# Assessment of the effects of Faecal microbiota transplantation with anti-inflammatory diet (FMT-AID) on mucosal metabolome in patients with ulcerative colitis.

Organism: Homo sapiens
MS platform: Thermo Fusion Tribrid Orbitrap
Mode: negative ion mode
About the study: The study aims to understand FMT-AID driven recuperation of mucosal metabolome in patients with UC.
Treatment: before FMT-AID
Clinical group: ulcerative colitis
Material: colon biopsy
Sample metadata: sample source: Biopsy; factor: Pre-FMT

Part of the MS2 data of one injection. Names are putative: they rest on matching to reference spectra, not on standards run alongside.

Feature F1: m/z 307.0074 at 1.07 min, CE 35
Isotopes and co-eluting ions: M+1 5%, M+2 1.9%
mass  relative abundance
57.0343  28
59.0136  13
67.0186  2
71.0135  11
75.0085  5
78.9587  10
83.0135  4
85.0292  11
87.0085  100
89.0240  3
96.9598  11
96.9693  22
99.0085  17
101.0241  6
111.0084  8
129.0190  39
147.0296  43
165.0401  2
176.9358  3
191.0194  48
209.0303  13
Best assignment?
Ion formula C6H12O12P-; adduct and structure open. Another ion of the same compound would help confirm this.
Peak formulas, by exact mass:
  209.0303 C6H9O8- loss of H3PO4
  147.0296 C5H7O5-
  129.0190 C5H5O4-
  111.0084 C5H3O3-
  101.0241 C4H5O3-
  99.0085 C4H3O3-
  96.9693 H2O4P-
  87.0085 C3H3O3-
  85.0292 C4H5O2-
  78.9587 O3P-
  75.0085 C2H3O3-
  71.0135 C3H3O2-
  59.0136 C2H3O2-
  57.0343 C3H5O-

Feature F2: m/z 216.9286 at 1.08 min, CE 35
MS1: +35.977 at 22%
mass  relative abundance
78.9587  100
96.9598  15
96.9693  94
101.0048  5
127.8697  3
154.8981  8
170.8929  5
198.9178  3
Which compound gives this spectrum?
Unassigned.

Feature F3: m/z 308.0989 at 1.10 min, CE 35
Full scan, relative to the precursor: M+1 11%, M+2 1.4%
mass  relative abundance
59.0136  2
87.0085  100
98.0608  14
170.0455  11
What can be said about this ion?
Neutral formula C11H19NO9 ([M-H]-); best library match N-acetylneuraminate, SMILES CC(=O)NC1C(O)CC(O)(C(=O)O)OC1C(O)C(O)CO. Alternative with the same formula: Aceneuramic acid (CC(=O)NC(C(O)CC(=O)C(=O)O)C(O)C(O)C(O)CO). Belongs to Organic oxygen compounds > Organooxygen compounds.
Peak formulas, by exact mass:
  170.0455 C7H8NO4-
  98.0608 C5H8NO-
  87.0085 C3H3O3-
  59.0136 C2H3O2-

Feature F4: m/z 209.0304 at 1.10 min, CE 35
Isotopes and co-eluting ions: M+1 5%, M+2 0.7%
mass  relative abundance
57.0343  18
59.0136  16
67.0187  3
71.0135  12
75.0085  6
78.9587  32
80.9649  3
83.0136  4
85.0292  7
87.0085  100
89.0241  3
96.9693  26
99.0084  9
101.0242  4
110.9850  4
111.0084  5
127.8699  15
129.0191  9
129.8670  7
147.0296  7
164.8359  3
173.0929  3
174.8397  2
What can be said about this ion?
Likely formula C6H10O8 ([M-H]-, ion C6H9O8-).
Peak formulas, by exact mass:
  147.0296 C5H7O5- loss of CH2O3
  129.0191 C5H5O4- loss of CH4O4
  111.0084 C5H3O3- loss of CH6O5
  99.0084 C4H3O3-
  87.0085 C3H3O3-
  85.0292 C4H5O2-
  75.0085 C2H3O3-
  71.0135 C3H3O2-
  59.0136 C2H3O2-
  57.0343 C3H5O-
Structure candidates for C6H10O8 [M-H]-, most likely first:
  2-hydroxy-2-(1,2,3-trihydroxypropyl)propanedioic acid, O=C(O)C(O)(C(=O)O)C(O)C(O)CO: 8%
  O=C(O)C(=O)C(O)C(O)C(O)C(O)O (in silico): 5%
  other: 87%

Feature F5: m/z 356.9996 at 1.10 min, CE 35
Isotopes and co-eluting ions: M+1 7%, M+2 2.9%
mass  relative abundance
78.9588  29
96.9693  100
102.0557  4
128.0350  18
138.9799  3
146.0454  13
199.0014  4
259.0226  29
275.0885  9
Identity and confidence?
Ion formula C6H15O13P2-; adduct and structure open.
Peak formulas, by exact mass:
  259.0226 C6H12O9P- loss of H3PO4
  96.9693 H2O4P-
  78.9588 O3P-

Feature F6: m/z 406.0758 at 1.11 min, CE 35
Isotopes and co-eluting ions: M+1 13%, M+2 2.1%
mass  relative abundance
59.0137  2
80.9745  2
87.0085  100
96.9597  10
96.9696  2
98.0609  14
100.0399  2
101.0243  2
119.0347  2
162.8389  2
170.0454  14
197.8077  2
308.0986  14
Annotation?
Formula only (level 4): C11H22NO13P, [M-H]-.
Peak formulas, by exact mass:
  308.0986 C11H18NO9- loss of H3PO4
  170.0454 C7H8NO4-
  98.0609 C5H8NO-
  87.0085 C3H3O3-

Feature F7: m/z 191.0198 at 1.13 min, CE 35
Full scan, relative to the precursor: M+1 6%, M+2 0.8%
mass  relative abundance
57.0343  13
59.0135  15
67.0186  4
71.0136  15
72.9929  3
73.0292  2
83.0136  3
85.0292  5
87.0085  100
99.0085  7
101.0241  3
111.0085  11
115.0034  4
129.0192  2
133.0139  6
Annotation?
Ion formula C6H7O7-; adduct and structure open.
Peak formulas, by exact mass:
  133.0139 C4H5O5- loss of C2H2O2
  111.0085 C5H3O3- loss of CH4O4
  99.0085 C4H3O3- loss of C2H4O4
  87.0085 C3H3O3-
  85.0292 C4H5O2-
  71.0136 C3H3O2-
  67.0186 C4H3O-
  59.0135 C2H3O2-
  57.0343 C3H5O-

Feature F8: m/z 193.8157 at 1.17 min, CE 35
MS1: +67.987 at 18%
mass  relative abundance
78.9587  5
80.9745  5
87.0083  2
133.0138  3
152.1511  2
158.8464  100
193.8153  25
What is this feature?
No annotation.

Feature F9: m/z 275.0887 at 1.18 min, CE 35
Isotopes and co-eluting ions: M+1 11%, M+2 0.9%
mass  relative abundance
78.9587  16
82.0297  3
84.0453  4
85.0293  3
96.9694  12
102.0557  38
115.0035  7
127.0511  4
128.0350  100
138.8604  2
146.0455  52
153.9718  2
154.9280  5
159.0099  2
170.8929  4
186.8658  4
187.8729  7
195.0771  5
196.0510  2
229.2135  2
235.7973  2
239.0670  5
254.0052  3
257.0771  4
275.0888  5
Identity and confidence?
Ion formula C10H15N2O7-; adduct and structure open. Likely class: Carboxylic acids and derivatives.
Peak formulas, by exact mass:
  275.0888 C10H15N2O7- precursor
  239.0670 C10H11N2O5- loss of 2 H2O
  195.0771 C9H11N2O3- loss of CH4O4
  146.0455 C5H8NO4-
  128.0350 C5H6NO3-
  127.0511 C5H7N2O2-
  115.0035 C4H3O4-
  102.0557 C4H8NO2-
  84.0453 C4H6NO-

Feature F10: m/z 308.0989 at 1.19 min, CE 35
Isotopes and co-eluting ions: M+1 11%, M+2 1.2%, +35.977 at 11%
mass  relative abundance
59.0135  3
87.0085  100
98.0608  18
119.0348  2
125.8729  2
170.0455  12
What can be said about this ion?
[M-H]- of N-acetylneuraminate (C11H19NO9); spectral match. CC(=O)NC1C(O)CC(O)(C(=O)O)OC1C(O)C(O)CO Could also be Aceneuramic acid (CC(=O)NC(C(O)CC(=O)C(=O)O)C(O)C(O)C(O)CO). Compound class: Organooxygen compounds.
Peak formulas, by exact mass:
  170.0455 C7H8NO4-
  119.0348 C4H7O4-
  98.0608 C5H8NO-
  87.0085 C3H3O3-
  59.0135 C2H3O2-

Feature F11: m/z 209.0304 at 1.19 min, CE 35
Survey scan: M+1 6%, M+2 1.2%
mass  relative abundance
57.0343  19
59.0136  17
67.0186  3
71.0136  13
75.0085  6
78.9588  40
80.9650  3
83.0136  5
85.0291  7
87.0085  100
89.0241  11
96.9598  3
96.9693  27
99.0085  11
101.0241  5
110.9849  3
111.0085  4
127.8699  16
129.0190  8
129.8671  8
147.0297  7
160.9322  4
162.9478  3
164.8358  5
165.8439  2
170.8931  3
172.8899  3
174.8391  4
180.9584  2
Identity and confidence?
Likely formula C6H10O8 ([M-H]-, ion C6H9O8-).
Peak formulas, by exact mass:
  147.0297 C5H7O5- loss of CH2O3
  129.0190 C5H5O4- loss of CH4O4
  111.0085 C5H3O3- loss of CH6O5
  101.0241 C4H5O3-
  99.0085 C4H3O3-
  89.0241 C3H5O3-
  87.0085 C3H3O3-
  85.0291 C4H5O2-
  83.0136 C4H3O2-
  75.0085 C2H3O3-
  71.0136 C3H3O2-
  59.0136 C2H3O2-
  57.0343 C3H5O-
Structure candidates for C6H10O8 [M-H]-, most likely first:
  2-hydroxy-2-(1,2,3-trihydroxypropyl)propanedioic acid, O=C(O)C(O)(C(=O)O)C(O)C(O)CO: 8%
  O=C(O)C(=O)C(O)C(O)C(O)C(O)O (in silico): 5%
  other: 87%

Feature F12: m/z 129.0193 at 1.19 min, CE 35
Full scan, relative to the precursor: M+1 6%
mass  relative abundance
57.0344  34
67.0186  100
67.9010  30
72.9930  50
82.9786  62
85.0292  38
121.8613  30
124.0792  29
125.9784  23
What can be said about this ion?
Ion formula C5H5O4-; adduct and structure open.
Peak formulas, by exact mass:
  85.0292 C4H5O2- loss of CO2
  72.9930 C2HO3- loss of C3H4O
  67.0186 C4H3O- loss of CH2O3
  57.0344 C3H5O- loss of C2O3

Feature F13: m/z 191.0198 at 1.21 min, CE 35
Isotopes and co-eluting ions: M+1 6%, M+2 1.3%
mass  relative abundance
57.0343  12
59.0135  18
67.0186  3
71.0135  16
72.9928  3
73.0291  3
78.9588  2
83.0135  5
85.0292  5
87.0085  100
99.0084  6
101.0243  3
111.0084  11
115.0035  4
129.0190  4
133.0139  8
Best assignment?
Likely formula C6H8O7 ([M-H]-, ion C6H7O7-).
Peak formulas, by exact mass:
  133.0139 C4H5O5- loss of C2H2O2
  129.0190 C5H5O4- loss of CH2O3
  111.0084 C5H3O3- loss of CH4O4
  99.0084 C4H3O3- loss of C2H4O4
  87.0085 C3H3O3-
  85.0292 C4H5O2-
  83.0135 C4H3O2-
  71.0135 C3H3O2-
  59.0135 C2H3O2-
  57.0343 C3H5O-
Structure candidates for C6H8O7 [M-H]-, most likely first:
  O=C(O)C(=O)C(=O)C(O)C(O)CO: 38%
  other: 62%

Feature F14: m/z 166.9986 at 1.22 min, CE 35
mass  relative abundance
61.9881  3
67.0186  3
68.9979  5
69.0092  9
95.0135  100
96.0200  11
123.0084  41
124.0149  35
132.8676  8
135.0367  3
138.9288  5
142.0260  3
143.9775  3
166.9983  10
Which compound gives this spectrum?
Likely formula C7H4O5 ([M-H]-, ion C7H3O5-).
Peak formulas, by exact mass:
  166.9983 C7H3O5- precursor
  95.0135 C5H3O2- loss of C2O3
  68.9979 C3HO2- loss of C4H2O3
Structure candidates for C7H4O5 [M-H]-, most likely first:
  O=C(O)C1=CC(=O)C(O)=CC1=O (in silico): 9%
  2-oxo-3-(5-oxofuran-2-ylidene)propanoic acid, O=C1C=CC(=CC(=O)C(=O)O)O1: 8%
  6-formyl-4-oxopyran-2-carboxylic acid, O=Cc1cc(=O)cc(C(=O)O)o1: 6%
  3-(2,5-dioxofuran-3-yl)prop-2-enoic acid, O=C(O)C=CC1=CC(=O)OC1=O: 6%
  other: 71%

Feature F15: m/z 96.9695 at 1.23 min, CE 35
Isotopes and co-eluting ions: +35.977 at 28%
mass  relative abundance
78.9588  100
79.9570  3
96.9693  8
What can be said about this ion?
Ion formula H2O4P-; adduct and structure open. Possibly formed in the source.
Peak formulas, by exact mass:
  96.9693 H2O4P- precursor
  78.9588 O3P- loss of H2O

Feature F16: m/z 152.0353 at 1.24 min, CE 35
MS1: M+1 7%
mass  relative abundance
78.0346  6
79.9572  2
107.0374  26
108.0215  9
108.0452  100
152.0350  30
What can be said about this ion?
Likely formula C7H7NO3 ([M-H]-, ion C7H6NO3-). Likely class: Benzene and substituted derivatives.
Peak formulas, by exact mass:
  152.0350 C7H6NO3- precursor
  108.0452 C6H6NO- loss of CO2
  107.0374 C6H5NO-•
  78.0346 C5H4N- loss of C2H2O3
Structure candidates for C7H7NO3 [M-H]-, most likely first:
  5-Aminosalicylic acid, Nc1ccc(O)c(C(=O)O)c1: 23%
  2-Amino-5-hydroxybenzoic acid, Nc1ccc(O)cc1C(=O)O: 14%
  other: 63%

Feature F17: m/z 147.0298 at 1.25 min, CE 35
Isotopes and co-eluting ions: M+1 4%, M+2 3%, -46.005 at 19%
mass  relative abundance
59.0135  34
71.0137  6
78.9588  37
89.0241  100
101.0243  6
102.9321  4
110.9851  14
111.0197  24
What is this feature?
Ion formula C5H7O5-; adduct and structure open.
Peak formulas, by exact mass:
  101.0243 C4H5O3- loss of CH2O2
  89.0241 C3H5O3- loss of C2H2O2
  71.0137 C3H3O2- loss of C2H4O3
  59.0135 C2H3O2- loss of C3H4O3

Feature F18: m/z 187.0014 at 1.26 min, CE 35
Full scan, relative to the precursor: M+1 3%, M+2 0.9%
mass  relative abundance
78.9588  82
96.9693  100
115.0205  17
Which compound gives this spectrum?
Likely formula C3H9O7P ([M-H]-, ion C3H8O7P-). Likely class: Organic phosphoric acids and derivatives.
Peak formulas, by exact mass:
  96.9693 H2O4P- loss of C3H6O3
  78.9588 O3P-
Structure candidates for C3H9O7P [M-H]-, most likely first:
  [(2R)-2,3,3-trihydroxypropyl] dihydrogen phosphate, O=P(O)(O)OCC(O)C(O)O: 32%
  1,2,3-trihydroxypropyl dihydrogen phosphate, O=P(O)(O)OC(O)C(O)CO: 11%
  2,2,3-trihydroxypropyl dihydrogen phosphate, O=P(O)(O)OCC(O)(O)CO: 6%
  CC(O)C(O)(O)OP(=O)(O)O (in silico): 3%
  other: 48%
